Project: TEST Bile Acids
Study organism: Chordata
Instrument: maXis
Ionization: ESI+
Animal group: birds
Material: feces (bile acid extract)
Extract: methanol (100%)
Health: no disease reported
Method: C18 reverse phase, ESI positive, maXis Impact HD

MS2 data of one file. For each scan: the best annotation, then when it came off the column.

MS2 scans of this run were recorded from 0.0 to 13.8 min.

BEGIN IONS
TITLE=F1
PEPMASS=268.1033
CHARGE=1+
137.046 100 C5H5N4O+
152.057 61 C5H6N5O+
136.061 40 C5H6N5+
153.040 11 C5H5N4O2+
138.050 6
153.062 6
110.037 6
128.046 4
135.031 3
206.935 2
119.034 2
221.086 2
END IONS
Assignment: Ion C10H14N5O4+, likely [M+H]+ of C10H13N5O4; structure open. Estimated probability 0.96. Retention 0.4 min.
Structure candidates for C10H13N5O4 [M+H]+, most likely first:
- 2'-Deoxyguanosine, N=c1nc(O)c2ncn(C3CC(O)C(CO)O3)c2[nH]1: 0.14
- not listed: 0.86

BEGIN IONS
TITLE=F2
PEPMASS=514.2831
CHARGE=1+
335.236 100 C24H31O+
353.247 40 C24H33O2+
317.226 34 C24H29+
460.251 33 C26H38NO4S+ loss of 3 H2O
227.143 31 C16H19O+
478.262 29 C26H40NO5S+ loss of 2 H2O
336.240 24
126.022 21 C2H8NO3S+
253.159 18 C18H21O+
199.148 14 C15H19+
235.147 13 C18H19+
209.132 12 C16H17+
208.064 12 C7H14NO4S+
354.251 10
225.163 10 C17H21+
461.254 8
496.272 8 C26H42NO6S+ loss of H2O
479.265 7
211.147 7
318.228 7
307.242 7 C23H31+
183.116 6 C14H15+
197.132 6 C15H17+
352.157 6 C18H26NO4S+
371.257 6 C24H35O3+
157.101 6 C12H13+
185.132 6 C14H17+
228.146 5
END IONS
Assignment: The ion is C26H44NO7S+. Estimated probability 1.00. Retention 3.9 min.

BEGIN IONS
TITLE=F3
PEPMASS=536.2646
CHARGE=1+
148.004 100 C2H7NNaO3S+
411.250 46 C24H36NaO4+
429.261 33
500.244 30
518.254 26 C26H41NNaO6S+ loss of H2O
393.242 19 C21H38NaO3S+
412.253 15
375.229 13
536.265 10 C26H43NNaO7S+ precursor
501.249 9
430.264 8
519.257 8
484.254 7
359.222 6
534.216 6
502.261 6
394.243 5
462.265 4
149.009 4
208.064 4 C7H14NO4S+
377.246 4
273.222 4
335.235 4
126.022 4 C2H8NO3S+
337.255 4
149.998 4 C5H5NNaOS+
376.233 3
480.270 3
END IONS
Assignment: [M+Na]+ of C26H43NO7S; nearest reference CC(CCC(=O)NCCS(=O)(=O)O)C1CCC2C3C(O)CC4CC(=O)CCC4(C)C3CC(O)C12C, or a close isomer. The isomer CC(C=CC(=O)NCCS(=O)(=O)O)C1CCC2C3C(O)C(O)C4CC(O)CCC4(C)C3CCC12C fits about as well. Retention 4.0 min.

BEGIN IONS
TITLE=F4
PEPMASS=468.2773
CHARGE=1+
283.242 100 C21H31+
201.164 92 C15H21+
325.251 75 C23H33O+
450.266 59 C25H40NO4S+ loss of H2O
161.131 49 C12H17+
307.240 40
126.021 36 C2H8NO3S+
175.148 35 C13H19+
187.149 28
121.101 25 C9H13+
159.117 24 C12H15+
284.245 24
215.179 24 C16H23+
163.148 22 C12H19+
147.118 19
215.145 19 C12H23OS+
326.252 18
189.164 18 C14H21+
451.272 18
173.131 17
199.147 17 C15H19+
248.095 17 C10H18NO4S+
135.116 16 C10H15+
288.125 16 C13H22NO4S+
163.110 16
203.144 16
202.166 15
133.099 15
END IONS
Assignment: Level 2: C25H43NO6S | [M+H-H2O]+ | CC(CC(=O)NCCS(=O)(=O)O)C1CCC2C3C(O)CC4CC(O)CCC4(C)C3CCC12C. Retention 4.0 min.

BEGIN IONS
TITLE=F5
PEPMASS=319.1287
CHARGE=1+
241.097 100 C14H13N2O2+ loss of C2H6O3
226.074 46 C13H10N2O2+•
256.097 46 C15H14NO3+ loss of CH5NO2
255.112 27 C15H15N2O2+ loss of CH2O2 + H2O
283.107 27 C16H15N2O3+ loss of 2 H2O
213.102 24 C13H13N2O+
240.090 17 C14H12N2O2+•
242.101 16
229.097 11 C13H13N2O2+ loss of C3H6O3
227.118 10 C14H15N2O+ loss of C2H4O4
212.095 9
227.079 7
228.102 7 C14H14NO2+ loss of C2H5NO3
198.084 5
257.101 5
225.067 5
210.092 4
214.104 4
284.112 4
211.087 3
162.054 3
209.105 3
136.074 3
230.098 3
199.123 2
197.071 2
170.094 2
182.097 2
END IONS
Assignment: Ion C16H19N2O5+, likely [M+H]+ of C16H18N2O5; structure open. Estimated probability 0.94. Retention 3.3 min.
Structure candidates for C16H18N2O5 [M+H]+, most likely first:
- C=CC1=C(C)C(O)(C=C2NC(=O)C(CCC(=O)O)=C2C)NC1=O: 0.10
- C=CC1=C(C)C(=O)NC1(O)C=C1NC(=O)C(CCC(=O)O)=C1C: 0.08
- C=CC1=C(C)C(=O)NC1=CC1(O)NC(=O)C(CCC(=O)O)=C1C: 0.05
- not listed: 0.77

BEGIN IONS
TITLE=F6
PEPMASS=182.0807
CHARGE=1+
136.076 100 C8H10NO+ loss of CH2O2
119.049 89 C8H7O+ loss of CH5NO2
123.044 67 C7H7O2+ loss of C2H5NO
95.050 42 C6H7O+ loss of C3H5NO2
107.050 21 C7H7O+ loss of C2H5NO2
120.052 13
147.044 12 C9H7O2+ loss of H2O + NH3
137.077 10
118.065 7
124.048 7
109.066 6
167.042 4
121.066 4
103.055 3
148.044 3
97.968 3
117.060 3
96.056 2
135.069 2
165.056 2
END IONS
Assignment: Level 3: C9H11NO3 | [M+H]+ | Tyrosine or isomer | NC(Cc1ccc(O)cc1)C(=O)O Ambiguous: o-Tyrosine (NC(Cc1ccccc1O)C(=O)O) fits too. Retention 0.4 min.

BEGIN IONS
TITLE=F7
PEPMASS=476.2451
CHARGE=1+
126.023 100 C2H8NO3S+
208.064 74 C7H14NO4S+
209.132 39 C16H17+
335.233 33
249.165 32
333.222 32 C24H29O+
199.148 32 C15H19+
183.117 31 C14H15+
213.162 31
157.099 29
458.236 29 C26H36NO4S+ loss of H2O
317.228 28 C21H33S+
159.115 26
253.159 24 C18H21O+
225.130 24 C13H21OS+
315.211 24 C24H27+
181.101 23 C14H13+
227.144 22
462.258 21
173.133 21 C13H17+
195.116 19 C15H15+
225.165 19
351.232 19 C24H31O2+
235.146 19
211.147 18 C16H19+
175.109 18
334.226 18
145.100 18
END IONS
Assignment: The ion is C26H38NO5S+. Estimated probability 0.97. Retention 3.9 min.

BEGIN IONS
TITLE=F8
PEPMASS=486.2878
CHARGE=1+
283.240 100
450.266 81 C25H40NO4S+ loss of 2 H2O
325.253 81 C23H33O+
307.241 64 C23H31+
175.148 36 C13H19+
201.162 35
148.003 30
126.021 30 C2H8NO3S+
284.246 28
121.102 27 C9H13+
199.148 25 C15H19+
149.133 24 C11H17+
133.101 23 C10H13+
189.164 23 C14H21+
135.117 22 C10H15+
326.257 22
159.116 21 C12H15+
265.193 20
274.109 20
271.208 20
215.145 20 C12H23OS+
297.258 20 C22H33+
215.180 19 C16H23+
131.087 19
286.110 19 C13H20NO4S+
163.113 18
161.132 18 C12H17+
213.165 16
END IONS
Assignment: Level 2: C25H43NO6S | [M+H]+ | CC(CC(=O)NCCS(=O)(=O)O)C1CCC2C3C(O)CC4CC(O)CCC4(C)C3CCC12C. Retention 3.8 min.

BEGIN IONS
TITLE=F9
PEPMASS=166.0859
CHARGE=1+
120.081 100 C8H10N+ phenylalanine immonium
103.054 69 C8H7+ loss of CH5NO2
121.084 12
104.057 8
107.050 2
END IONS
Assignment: Phenylalanine, NC(Cc1ccccc1)C(=O)O; C9H11NO2, [M+H]+. No standard was run. Estimated probability 0.93. Retention 0.4 min.
Structure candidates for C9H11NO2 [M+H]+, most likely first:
- Phenylalanine, NC(Cc1ccccc1)C(=O)O: 0.93
- not listed: 0.07

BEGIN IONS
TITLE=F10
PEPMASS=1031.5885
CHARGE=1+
462.266 100 C26H40NO4S+
480.277 53
498.287 38
463.269 30
481.280 16
516.298 15
499.291 11
337.252 11
1031.589 10 C52H91N2O14S2+ precursor
464.268 8
517.301 4
482.278 4
500.288 3
338.255 3
END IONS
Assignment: The ion is C52H91N2O14S2+. Estimated probability 1.00. Retention 4.1 min.

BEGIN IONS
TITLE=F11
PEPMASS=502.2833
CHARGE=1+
323.236 100 C23H31O+
281.226 83
448.251 62 C25H38NO4S+ loss of 3 H2O
213.163 22 C16H21+
305.226 21 C23H29+
213.127 21 C15H17O+
199.148 19 C15H19+
324.240 19
171.117 18 C13H15+
449.255 18
185.133 17 C14H17+
215.143 16 C15H19O+
279.210 14
173.134 14
126.022 13 C2H8NO3S+
282.231 12
299.237 10 C21H31O+
187.147 10 C14H19+
229.156 10
161.133 9 C12H17+
197.133 8
306.230 8
159.117 8 C12H15+
145.103 7
227.179 7 C17H23+
147.114 7
280.215 6
267.171 6
END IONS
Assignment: [M+H]+ of C25H43NO7S; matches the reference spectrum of CC(CC(=O)NCCS(=O)(=O)O)C1CCC2C3C(O)CC4CC(O)CCC4(C)C3CC(O)C12C. A positional isomer or stereoisomer could give the same spectrum. Retention 3.9 min.

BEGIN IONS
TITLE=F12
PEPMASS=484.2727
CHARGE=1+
323.237 100 C23H31O+
126.022 80 C2H8NO3S+
299.237 67 C21H31O+
341.246 60 C23H33O2+
281.226 43 C21H29+
263.179 39 C20H23+
305.227 36 C23H29+
466.264 30
324.243 26
342.252 21
215.143 21 C15H19O+
300.241 20
281.190 15
295.241 15 C22H31+
197.133 15 C15H17+
199.146 14
211.147 14 C16H19+
195.116 14 C15H15+
185.131 14
155.086 14
213.166 14 C13H25S+
448.251 13 C25H38NO4S+ loss of 2 H2O
271.204 11 C19H27O+
181.103 11
161.134 11
282.230 10
145.103 10
159.117 10 C12H15+
END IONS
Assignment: Ion C25H42NO6S+, likely [M+H]+ of C25H41NO6S; structure open. Estimated probability 0.76. Retention 3.9 min.
Structure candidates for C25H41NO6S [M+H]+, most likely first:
- CC(CC(=O)NCCS(=O)(=O)O)C1CCC2C3C(O)CC4CC(=O)CCC4(C)C3CCC12C (in silico): 0.10
- CC12CCC3C(C(O)CC4CC(=O)CCC43C)C1CCC2CCCC(=O)NCCS(=O)(=O)O: 0.03
- CC(CC(=O)NCCS(=O)(=O)O)C1CCC2C3C=CC4CC(O)CCC4(C)C3CC(O)C12C (in silico): 0.03
- not listed: 0.84

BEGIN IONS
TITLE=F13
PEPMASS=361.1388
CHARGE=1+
273.123 100 C15H17N2O3+ loss of C3H4O3
301.118 42 C16H17N2O4+ loss of C2H4O2
255.112 35 C15H15N2O2+
200.096 24
227.121 21
213.103 19 C13H13N2O+
283.106 18 C16H15N2O3+ loss of C2H6O3
274.127 17
199.123 16 C13H15N2+
228.085 11 C10H14NO5+
214.108 11 C10H16NO4+
271.106 10 C15H15N2O3+ loss of C3H6O3
185.108 10 C12H13N2+
199.087 10 C12H11N2O+
302.121 9
241.095 8
256.118 7
228.123 7
272.111 7 C12H18NO6+ loss of C6H3N
315.135 6 C17H19N2O4+ loss of CH2O2
361.141 6 C18H21N2O6+ precursor
275.130 6
178.083 5
297.116 5
245.124 5
201.098 5
200.132 4
240.092 4
END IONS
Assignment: Ion C18H21N2O6+, likely [M+H]+ of C18H20N2O6; structure open. Estimated probability 0.94. Retention 3.1 min.
Structure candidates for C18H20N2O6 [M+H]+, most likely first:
- CC1=C(CCC(=O)O)C(=Cc2[nH]c(C=O)c(C)c2CCC(=O)O)NC1=O (in silico): 0.09
- Cc1c(-c2[nH]c(C=O)c(CCC(=O)O)c2C)[nH]c(C=O)c1CCC(=O)O (in silico): 0.03
- Cc1c(C=O)[nH]c(-c2[nH]c(C=O)c(C)c2CCC(=O)O)c1CCC(=O)O (in silico): 0.03
- not listed: 0.85

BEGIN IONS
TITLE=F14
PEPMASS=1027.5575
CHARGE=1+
496.271 100
462.266 85 C26H40NO4S+
478.264 48
514.284 48
498.285 44
460.252 31
480.278 29
497.273 27
337.252 23
335.236 21
479.263 19
463.271 18
208.062 15
515.287 14
481.275 11
461.259 9
499.289 9
536.264 8
336.234 6 C20H34NOS+
371.263 6
516.218 4
338.255 4
353.246 4
476.244 4
495.257 4
520.268 3
411.245 3
492.245 3
END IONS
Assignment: The ion is C52H87N2O14S2+. This ion alone may not settle the call. Estimated probability 0.97. Retention 4.0 min.

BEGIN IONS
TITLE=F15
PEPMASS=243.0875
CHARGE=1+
172.087 100 C10H10N3+ loss of C2HNO2
216.076 79 C11H10N3O2+ loss of HCN
243.087 58 C12H11N4O2+ precursor
198.065 55 C11H8N3O+ loss of CH3NO
170.071 19 C10H8N3+ loss of C2H3NO2
200.080 15
217.079 14
173.088 14
145.078 11
190.100 7
199.071 5
130.067 5
118.066 4 C8H8N+
157.067 4
175.090 4
218.093 3
182.069 2
219.095 2
END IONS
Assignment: [M+H]+ of lumichrome (C12H10N4O2); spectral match. Cc1cc2nc3[nH]c(=O)[nH]c(=O)c3nc2cc1C. Retention 3.4 min.

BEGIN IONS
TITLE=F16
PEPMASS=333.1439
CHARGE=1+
241.097 100 C14H13N2O2+ loss of C3H8O3
226.073 31 C13H10N2O2+•
283.108 29 C16H15N2O3+ loss of CH6O2
255.113 28 C15H15N2O2+ loss of C2H6O3
240.090 19 C14H12N2O2+•
242.100 14
213.103 14 C13H13N2O+
229.097 12 C13H13N2O2+
273.123 8 C15H17N2O3+ loss of C2H4O2
227.119 8
227.077 6
257.128 5 C15H17N2O2+ loss of C2H4O3
198.080 5
212.097 5
284.109 5
225.067 4
291.133 4
256.114 4
199.088 3
214.107 2
209.105 2
230.101 2
210.089 2
END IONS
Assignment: Ion C17H21N2O5+, likely [M+H]+ of C17H20N2O5; structure open. Estimated probability 0.94. Retention 3.7 min.

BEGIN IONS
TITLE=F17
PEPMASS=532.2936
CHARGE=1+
478.261 100 C26H40NO5S+ loss of 3 H2O
335.238 46 C24H31O+
224.059 46 C7H14NO5S+
126.021 43 C2H8NO3S+
253.194 36 C19H25+
307.242 33 C23H31+
460.252 31 C26H38NO4S+ loss of H8O4
353.245 30
479.265 25
148.003 25
213.163 23 C16H21+
199.147 22 C15H19+
197.132 17 C15H17+
496.271 16 C26H42NO6S+ loss of 2 H2O
336.238 16
227.179 15 C17H23+
206.047 14 C7H12NO4S+
159.116 14 C12H15+
411.251 13
480.271 12
208.064 12 C7H14NO4S+
461.254 12
462.270 11
317.222 11
225.126 10
518.250 10
227.144 10 C16H19O+
225.162 9
END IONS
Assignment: Ion C26H46NO8S+, likely [M+H]+ of C26H45NO8S; structure open. Estimated probability 0.91. Retention 3.9 min.
Structure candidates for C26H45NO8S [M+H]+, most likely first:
- CC(CC(O)C(=O)NCCS(=O)(=O)O)C1CCC2C3C(O)CC4CC(O)CCC4(C)C3CC(O)C12C: 0.45
- CC(CC(O)C(=O)NCCS(=O)(=O)O)C1CC(O)C2C3C(O)CC4CC(O)CCC4(C)C3CCC12C: 0.07
- not listed: 0.48

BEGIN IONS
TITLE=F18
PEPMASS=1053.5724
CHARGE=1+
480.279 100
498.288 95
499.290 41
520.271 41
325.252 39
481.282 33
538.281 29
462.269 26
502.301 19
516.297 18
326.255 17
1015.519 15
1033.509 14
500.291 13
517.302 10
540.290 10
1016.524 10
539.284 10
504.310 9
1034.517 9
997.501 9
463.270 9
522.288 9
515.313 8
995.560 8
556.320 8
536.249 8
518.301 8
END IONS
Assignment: The ion is C52H90N2NaO14S2+. Estimated probability 0.97. Retention 4.2 min.

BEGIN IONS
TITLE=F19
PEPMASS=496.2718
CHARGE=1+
335.237 100 C24H31O+
126.022 92 C2H8NO3S+
208.064 53 C7H14NO4S+
353.248 49 C24H33O2+
199.148 44 C15H19+
478.262 42 C26H40NO5S+ loss of H2O
227.142 41 C16H19O+
317.226 40 C24H29+
336.240 31
337.253 31 C24H33O+
159.117 31 C12H15+
209.131 30 C16H17+
460.250 29 C26H38NO4S+ loss of 2 H2O
213.163 28 C16H21+
211.147 28 C16H19+
235.146 27
197.132 27 C15H17+
171.117 25 C13H15+
307.240 23
462.270 22
351.232 22 C24H31O2+
173.134 21
131.086 20 C10H11+
185.132 19 C14H17+
323.237 19 C23H31O+
305.226 17 C23H29+
145.102 17
241.156 17
END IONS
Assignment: The ion is C26H42NO6S+. Class: Steroids and steroid derivatives. Estimated probability 1.00. Retention 3.9 min.

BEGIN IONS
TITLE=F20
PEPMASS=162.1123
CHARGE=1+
162.112 100 C7H16NO3+ precursor
102.092 79 C5H12NO+ loss of C2H4O2
103.039 64 C4H7O3+ loss of C3H9N
104.045 6
103.094 5
END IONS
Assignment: The ion is C7H16NO3+. Estimated probability 1.00. Retention 0.3 min.
